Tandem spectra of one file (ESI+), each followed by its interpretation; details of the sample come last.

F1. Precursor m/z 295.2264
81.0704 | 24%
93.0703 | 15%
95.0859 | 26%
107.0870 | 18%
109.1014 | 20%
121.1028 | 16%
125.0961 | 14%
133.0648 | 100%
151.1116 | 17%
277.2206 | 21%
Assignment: Ion C18H31O3+, likely [M+H]+ of C18H30O3; structure open. RT 4.8 min.
Peaks:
- 151.1116 C10H15O+ loss of C8H16O2
- 133.0648 C9H9O+ loss of C9H22O2
- 109.1014 C8H13+ loss of C10H18O3
- 95.0859 C7H11+
- 93.0703 C7H9+
- 81.0704 C6H9+

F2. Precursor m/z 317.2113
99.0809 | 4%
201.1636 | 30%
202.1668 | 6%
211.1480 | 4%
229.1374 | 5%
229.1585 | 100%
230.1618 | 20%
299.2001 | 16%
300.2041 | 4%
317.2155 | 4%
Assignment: The ion is C20H29O3+. RT 4.9 min.
Peaks:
- 317.2155 precursor
- 299.2001 C20H27O2+ loss of H2O
- 229.1585 C16H21O+ loss of C4H8O2
- 211.1480 C16H19+ loss of C4H10O3
- 201.1636 C15H21+ loss of C5H8O3

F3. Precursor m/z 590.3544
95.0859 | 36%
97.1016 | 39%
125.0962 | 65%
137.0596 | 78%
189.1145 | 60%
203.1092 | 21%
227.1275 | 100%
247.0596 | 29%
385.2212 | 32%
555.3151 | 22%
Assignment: The ion is C29H52NO11+. RT 4.9 min.
Peaks:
- 555.3151 C29H47O10+ loss of H2O + NH3
- 385.2212 C20H33O7+
- 247.0596 C13H11O5+
- 227.1275 C12H19O4+
- 189.1145 C12H15NO+•
- 137.0596 C8H9O2+
- 97.1016 C7H13+
- 95.0859 C7H11+

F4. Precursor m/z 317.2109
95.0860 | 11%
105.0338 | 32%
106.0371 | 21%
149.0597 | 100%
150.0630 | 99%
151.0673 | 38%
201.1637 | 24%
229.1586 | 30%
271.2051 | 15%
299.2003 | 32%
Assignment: The ion is C20H29O3+. RT 5.0 min.
Peaks:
- 299.2003 C20H27O2+ loss of H2O
- 271.2051 C19H27O+ loss of CH2O2
- 229.1586 C16H21O+ loss of C4H8O2
- 201.1637 C15H21+ loss of C5H8O3
- 149.0597 C9H9O2+ loss of C11H20O
- 105.0338 C7H5O+
- 95.0860 C7H11+

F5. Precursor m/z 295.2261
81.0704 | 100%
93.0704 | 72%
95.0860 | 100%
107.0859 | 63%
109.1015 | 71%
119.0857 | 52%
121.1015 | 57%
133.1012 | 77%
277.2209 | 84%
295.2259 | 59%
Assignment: The ion is C18H31O3+. RT 5.0 min.
Peaks:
- 295.2259 precursor
- 133.1012 C10H13+ loss of C8H18O3
- 121.1015 C9H13+ loss of C9H18O3
- 119.0857 C9H11+ loss of C9H20O3
- 109.1015 C8H13+ loss of C10H18O3
- 107.0859 C8H11+ loss of C10H20O3
- 95.0860 C7H11+
- 93.0704 C7H9+
- 81.0704 C6H9+

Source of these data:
Listed for the study as a whole: Homo sapiens, environmental samples
Mass spectrometer: Orbitrap (Q-Exactive)
Preparation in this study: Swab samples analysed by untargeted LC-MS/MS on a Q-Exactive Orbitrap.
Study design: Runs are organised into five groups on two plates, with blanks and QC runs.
Material: swab
